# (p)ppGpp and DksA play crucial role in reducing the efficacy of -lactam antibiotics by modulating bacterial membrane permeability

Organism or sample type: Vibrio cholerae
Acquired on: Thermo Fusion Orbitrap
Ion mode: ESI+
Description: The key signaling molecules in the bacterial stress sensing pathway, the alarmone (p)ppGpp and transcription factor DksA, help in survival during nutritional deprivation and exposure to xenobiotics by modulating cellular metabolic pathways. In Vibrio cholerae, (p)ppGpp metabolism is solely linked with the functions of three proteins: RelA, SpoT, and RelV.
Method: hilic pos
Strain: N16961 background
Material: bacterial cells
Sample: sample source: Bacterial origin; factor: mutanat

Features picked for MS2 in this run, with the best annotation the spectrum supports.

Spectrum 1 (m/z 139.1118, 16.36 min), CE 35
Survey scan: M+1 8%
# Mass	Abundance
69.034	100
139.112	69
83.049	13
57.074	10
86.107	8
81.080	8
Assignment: Composition C9H15O+; not identified further. (p = 1.00).
Assigned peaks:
  69.034: C4H5O+
  83.049: C5H7O+
  139.112: precursor

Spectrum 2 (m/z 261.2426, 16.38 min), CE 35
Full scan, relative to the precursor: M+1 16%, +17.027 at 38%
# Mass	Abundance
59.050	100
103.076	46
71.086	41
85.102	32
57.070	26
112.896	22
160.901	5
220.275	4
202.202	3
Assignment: Ion C15H33O3+, likely [M+H]+ of C15H32O3; structure open. Likely class: Organooxygen compounds. (p = 0.97).
Chance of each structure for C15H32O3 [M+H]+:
  1-[2-(2-methoxyethoxy)ethoxy]decane, CCCCCCCCCCOCCOCCOC: 0.45
  other: 0.55
Assigned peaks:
  57.070: C4H9+
  59.050: C3H7O+
  71.086: C5H11+
  85.102: C6H13+
  103.076: C5H11O2+

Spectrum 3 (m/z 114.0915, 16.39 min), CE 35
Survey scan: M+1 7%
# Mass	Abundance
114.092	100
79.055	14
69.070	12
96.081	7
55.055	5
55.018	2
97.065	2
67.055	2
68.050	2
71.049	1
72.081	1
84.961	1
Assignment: Composition C6H12NO+; not identified further. (p = 1.00).
Assigned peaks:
  55.018: C3H3O+
  55.055: C4H7+
  67.055: C5H7+
  68.050: C4H6N+
  69.070: C5H9+
  71.049: C4H7O+
  72.081: C4H10N+
  79.055: C6H7+
  96.081: C6H10N+
  97.065: C6H9O+
  114.092: precursor

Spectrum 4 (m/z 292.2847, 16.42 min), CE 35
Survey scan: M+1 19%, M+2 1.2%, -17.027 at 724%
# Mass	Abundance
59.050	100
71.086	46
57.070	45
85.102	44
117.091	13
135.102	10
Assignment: Ion C16H38NO3+, likely [M+NH4]+ of C16H34O3; structure open. (p = 0.95).
Assigned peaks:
  57.070: C4H9+
  59.050: C3H7O+
  71.086: C5H11+
  85.102: C6H13+
  117.091: C6H13O2+
  135.102: C6H15O3+

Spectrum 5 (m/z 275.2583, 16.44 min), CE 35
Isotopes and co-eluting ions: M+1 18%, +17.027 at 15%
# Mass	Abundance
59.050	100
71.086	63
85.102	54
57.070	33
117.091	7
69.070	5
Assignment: Ion C16H35O3+, likely [M+H]+ of C16H34O3; structure open. (p = 0.99).
Chance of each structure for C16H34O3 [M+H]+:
  1-(1-decoxypropan-2-yloxy)propan-2-ol, CCCCCCCCCCOCC(C)OCC(C)O: 0.11
  CC(C)CCCC(C)CCOCC(C)OCC(C)O (in silico): 0.08
  other: 0.81
Assigned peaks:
  57.070: C4H9+
  59.050: C3H7O+
  69.070: C5H9+
  71.086: C5H11+
  85.102: C6H13+
  117.091: C6H13O2+

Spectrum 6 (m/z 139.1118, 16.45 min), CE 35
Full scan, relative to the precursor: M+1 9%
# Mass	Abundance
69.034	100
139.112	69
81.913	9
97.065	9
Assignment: Composition C9H15O+; not identified further. (p = 1.00).
Chance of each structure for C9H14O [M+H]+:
  Isophorone, CC1=CC(=O)CC(C)(C)C1: 0.37
  6-methyl-5-methylidenehept-2-en-4-one, C=C(C(=O)C=CC)C(C)C: 0.03
  other: 0.60
Assigned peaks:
  69.034: C4H5O+
  97.065: C6H9O+
  139.112: precursor

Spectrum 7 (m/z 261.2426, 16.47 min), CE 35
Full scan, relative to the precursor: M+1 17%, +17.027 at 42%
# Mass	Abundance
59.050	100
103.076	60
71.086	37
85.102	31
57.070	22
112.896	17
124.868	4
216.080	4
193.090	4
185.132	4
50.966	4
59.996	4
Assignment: Ion C15H33O3+, likely [M+H]+ of C15H32O3; structure open. Likely class: Organooxygen compounds. (p = 0.97).
Chance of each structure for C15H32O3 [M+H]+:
  1-[2-(2-methoxyethoxy)ethoxy]decane, CCCCCCCCCCOCCOCCOC: 0.45
  other: 0.55
Assigned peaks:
  57.070: C4H9+
  59.050: C3H7O+
  71.086: C5H11+
  85.102: C6H13+
  103.076: C5H11O2+

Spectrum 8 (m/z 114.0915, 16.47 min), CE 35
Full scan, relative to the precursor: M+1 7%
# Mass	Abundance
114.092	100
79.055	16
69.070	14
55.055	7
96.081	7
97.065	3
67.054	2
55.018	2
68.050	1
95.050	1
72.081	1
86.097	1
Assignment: Composition C6H12NO+; not identified further. (p = 1.00).
Assigned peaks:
  55.018: C3H3O+
  55.055: C4H7+
  67.054: C5H7+
  68.050: C4H6N+
  69.070: C5H9+
  72.081: C4H10N+
  79.055: C6H7+
  86.097: C5H12N+
  96.081: C6H10N+
  97.065: C6H9O+
  114.092: precursor

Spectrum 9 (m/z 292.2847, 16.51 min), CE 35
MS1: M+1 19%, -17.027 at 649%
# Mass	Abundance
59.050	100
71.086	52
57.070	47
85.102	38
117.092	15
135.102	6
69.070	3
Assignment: Ion C16H38NO3+, likely [M+NH4]+ of C16H34O3; structure open. (p = 0.95).
Assigned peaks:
  57.070: C4H9+
  59.050: C3H7O+
  71.086: C5H11+
  85.102: C6H13+
  117.092: C6H13O2+
  135.102: C6H15O3+

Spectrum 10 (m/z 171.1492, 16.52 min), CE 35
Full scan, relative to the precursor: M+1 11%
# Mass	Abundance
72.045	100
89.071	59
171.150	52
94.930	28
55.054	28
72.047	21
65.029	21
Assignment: Ion C9H19N2O+, likely [M+H]+ of C9H18N2O; structure open. (p = 0.97).
Chance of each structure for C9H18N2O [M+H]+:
  3-Cyclohexyl-1,1-dimethylurea, CN(C)C(=O)NC1CCCCC1: 0.33
  N,N,4,4,6-pentamethyl-5,6-dihydro-1,3-oxazin-2-amine, CC1CC(C)(C)N=C(N(C)C)O1: 0.04
  other: 0.63
Assigned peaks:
  55.054: C4H7+
  72.045: C3H6NO+
  89.071: C3H9N2O+
  171.150: precursor

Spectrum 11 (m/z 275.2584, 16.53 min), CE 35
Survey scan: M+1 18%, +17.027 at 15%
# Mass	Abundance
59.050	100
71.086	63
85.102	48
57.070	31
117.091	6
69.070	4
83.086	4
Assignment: Ion C16H35O3+, likely [M+H]+ of C16H34O3; structure open. (p = 0.99).
Chance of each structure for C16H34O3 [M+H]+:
  1-(1-decoxypropan-2-yloxy)propan-2-ol, CCCCCCCCCCOCC(C)OCC(C)O: 0.11
  CC(C)CCCC(C)CCOCC(C)OCC(C)O (in silico): 0.08
  other: 0.81
Assigned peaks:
  57.070: C4H9+
  59.050: C3H7O+
  69.070: C5H9+
  71.086: C5H11+
  85.102: C6H13+
  117.091: C6H13O2+

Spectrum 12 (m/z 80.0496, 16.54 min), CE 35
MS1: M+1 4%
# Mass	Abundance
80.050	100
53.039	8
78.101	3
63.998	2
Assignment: Composition C5H6N+; not identified further. May be an in-source fragment. (p = 1.00).
Assigned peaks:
  53.039: C4H5+
  80.050: precursor

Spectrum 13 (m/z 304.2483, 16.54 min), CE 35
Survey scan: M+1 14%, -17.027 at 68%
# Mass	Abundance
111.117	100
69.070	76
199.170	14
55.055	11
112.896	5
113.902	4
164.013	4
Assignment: Composition C16H34NO4+; not identified further. Likely class: Carboxylic acids and derivatives. (p = 1.00).
Assigned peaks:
  55.055: C4H7+
  69.070: C5H9+
  111.117: C8H15+
  199.170: C12H23O2+

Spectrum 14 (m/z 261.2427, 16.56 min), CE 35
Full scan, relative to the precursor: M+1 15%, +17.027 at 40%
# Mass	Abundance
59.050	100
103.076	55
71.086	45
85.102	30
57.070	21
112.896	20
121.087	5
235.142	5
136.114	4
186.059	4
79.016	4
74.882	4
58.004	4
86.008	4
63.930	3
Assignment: Ion C15H33O3+, likely [M+H]+ of C15H32O3; structure open. Likely class: Organooxygen compounds. (p = 0.96).
Chance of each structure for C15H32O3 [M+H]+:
  1-[2-(2-methoxyethoxy)ethoxy]decane, CCCCCCCCCCOCCOCCOC: 0.45
  other: 0.55
Assigned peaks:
  57.070: C4H9+
  59.050: C3H7O+
  71.086: C5H11+
  85.102: C6H13+
  103.076: C5H11O2+
  121.087: C5H13O3+

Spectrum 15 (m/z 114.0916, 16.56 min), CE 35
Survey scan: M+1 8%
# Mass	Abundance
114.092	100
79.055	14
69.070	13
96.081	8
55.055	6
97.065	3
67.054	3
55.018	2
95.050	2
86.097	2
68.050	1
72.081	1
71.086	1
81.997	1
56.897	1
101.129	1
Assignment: Composition C6H12NO+; not identified further. (p = 1.00).
Assigned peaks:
  55.018: C3H3O+
  55.055: C4H7+
  67.054: C5H7+
  68.050: C4H6N+
  69.070: C5H9+
  71.086: C5H11+
  72.081: C4H10N+
  79.055: C6H7+
  86.097: C5H12N+
  96.081: C6H10N+
  97.065: C6H9O+
  114.092: precursor

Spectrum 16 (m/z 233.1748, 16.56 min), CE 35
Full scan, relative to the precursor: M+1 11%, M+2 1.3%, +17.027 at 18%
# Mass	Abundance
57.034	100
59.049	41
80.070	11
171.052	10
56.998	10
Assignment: Composition C12H25O4+; not identified further. (p = 0.97).
Chance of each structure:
  3-[3-(3-prop-2-enoxypropoxy)propoxy]propan-1-ol, C=CCOCCCOCCCOCCCO as [M+H]+: 0.06
  Tetrapropylene glycol, CC(O)COC(C)COC(C)COC(C)CO as [M+H-H2O]+: 0.05
  CC=COC(C)COCC(C)OCC(C)O as [M+H]+ (in silico): 0.03
  other: 0.86
Assigned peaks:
  56.998: C2HO2+
  57.034: C3H5O+
  59.049: C3H7O+

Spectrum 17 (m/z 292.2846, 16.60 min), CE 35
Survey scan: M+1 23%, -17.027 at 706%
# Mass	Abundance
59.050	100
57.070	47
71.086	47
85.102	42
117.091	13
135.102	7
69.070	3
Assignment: Ion C16H38NO3+, likely [M+NH4]+ of C16H34O3; structure open. (p = 0.95).
Assigned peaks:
  57.070: C4H9+
  59.050: C3H7O+
  71.086: C5H11+
  85.102: C6H13+
  117.091: C6H13O2+
  135.102: C6H15O3+

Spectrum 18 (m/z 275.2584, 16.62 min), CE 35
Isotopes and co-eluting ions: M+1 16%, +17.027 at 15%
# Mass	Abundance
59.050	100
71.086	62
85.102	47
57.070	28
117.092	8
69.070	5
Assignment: Ion C16H35O3+, likely [M+H]+ of C16H34O3; structure open. (p = 0.99).
Chance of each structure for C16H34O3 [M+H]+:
  1-(1-decoxypropan-2-yloxy)propan-2-ol, CCCCCCCCCCOCC(C)OCC(C)O: 0.11
  CC(C)CCCC(C)CCOCC(C)OCC(C)O (in silico): 0.08
  other: 0.81
Assigned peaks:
  57.070: C4H9+
  59.050: C3H7O+
  69.070: C5H9+
  71.086: C5H11+
  85.102: C6H13+
  117.092: C6H13O2+

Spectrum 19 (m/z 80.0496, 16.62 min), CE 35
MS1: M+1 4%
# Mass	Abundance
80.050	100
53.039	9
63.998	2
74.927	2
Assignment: Composition C5H6N+; not identified further. (p = 0.98).
Assigned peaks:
  53.039: C4H5+
  80.050: precursor

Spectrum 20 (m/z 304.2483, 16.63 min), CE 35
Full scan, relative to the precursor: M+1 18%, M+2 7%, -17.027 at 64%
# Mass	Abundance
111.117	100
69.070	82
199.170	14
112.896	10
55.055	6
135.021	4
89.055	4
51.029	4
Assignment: 2,2,4-Trimethyl-1,3-pentadienol diisobutyrate, CC(C)C(=O)OCC(C)(C)C(OC(=O)C(C)C)C(C)C; C16H30O4, [M+NH4]+. No standard was run. Likely class: Carboxylic acids and derivatives. (p = 0.91).
Chance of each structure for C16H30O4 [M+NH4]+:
  2,2,4-Trimethyl-1,3-pentadienol diisobutyrate, CC(C)C(=O)OCC(C)(C)C(OC(=O)C(C)C)C(C)C: 0.91
  other: 0.09
Assigned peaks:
  55.055: C4H7+
  69.070: C5H9+
  111.117: C8H15+
  199.170: C12H23O2+

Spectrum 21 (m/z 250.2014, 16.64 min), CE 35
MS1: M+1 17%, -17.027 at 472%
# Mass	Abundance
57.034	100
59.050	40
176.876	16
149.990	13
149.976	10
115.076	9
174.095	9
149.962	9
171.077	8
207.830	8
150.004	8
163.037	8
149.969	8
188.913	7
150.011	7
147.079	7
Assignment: Composition C12H28NO4+; not identified further. This ion alone may not settle the call. (p = 0.96).
Assigned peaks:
  57.034: C3H5O+
  59.050: C3H7O+
  115.076: C6H11O2+

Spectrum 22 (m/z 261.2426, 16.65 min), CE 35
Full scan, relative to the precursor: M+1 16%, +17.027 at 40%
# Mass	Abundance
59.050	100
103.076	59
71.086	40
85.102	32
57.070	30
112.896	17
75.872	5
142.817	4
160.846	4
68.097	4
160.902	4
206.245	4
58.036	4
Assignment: Ion C15H33O3+, likely [M+H]+ of C15H32O3; structure open. Likely class: Organooxygen compounds. (p = 0.97).
Chance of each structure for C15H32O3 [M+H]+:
  1-[2-(2-methoxyethoxy)ethoxy]decane, CCCCCCCCCCOCCOCCOC: 0.45
  other: 0.55
Assigned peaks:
  57.070: C4H9+
  59.050: C3H7O+
  71.086: C5H11+
  85.102: C6H13+
  103.076: C5H11O2+

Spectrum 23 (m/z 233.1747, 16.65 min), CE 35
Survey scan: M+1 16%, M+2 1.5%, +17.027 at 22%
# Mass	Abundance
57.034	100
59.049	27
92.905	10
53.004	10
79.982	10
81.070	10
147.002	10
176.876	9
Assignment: Composition C12H25O4+; not identified further. (p = 0.98).
Chance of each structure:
  C=CCOCC(C)OCC(C)OCC(C)O as [M+H]+: 0.05
  Tetrapropylene glycol, CC(O)COC(C)COC(C)COC(C)CO as [M+H-H2O]+: 0.05
  other: 0.90
Assigned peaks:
  57.034: C3H5O+
  59.049: C3H7O+
  81.070: C6H9+

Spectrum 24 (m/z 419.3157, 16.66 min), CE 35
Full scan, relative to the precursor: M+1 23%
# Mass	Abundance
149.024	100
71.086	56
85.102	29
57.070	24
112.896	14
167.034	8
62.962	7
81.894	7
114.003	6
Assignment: The ion is best explained as C26H43O4+.
Assigned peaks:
  57.070: C4H9+
  71.086: C5H11+
  85.102: C6H13+
  149.024: C8H5O3+
  167.034: C8H7O4+

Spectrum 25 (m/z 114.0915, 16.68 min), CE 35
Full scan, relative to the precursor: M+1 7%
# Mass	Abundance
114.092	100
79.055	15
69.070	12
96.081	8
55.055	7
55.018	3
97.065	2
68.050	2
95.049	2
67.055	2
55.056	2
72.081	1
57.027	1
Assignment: Composition C6H12NO+; not identified further. (p = 1.00).
Assigned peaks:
  55.018: C3H3O+
  55.055: C4H7+
  67.055: C5H7+
  68.050: C4H6N+
  69.070: C5H9+
  72.081: C4H10N+
  79.055: C6H7+
  96.081: C6H10N+
  97.065: C6H9O+
  114.092: precursor
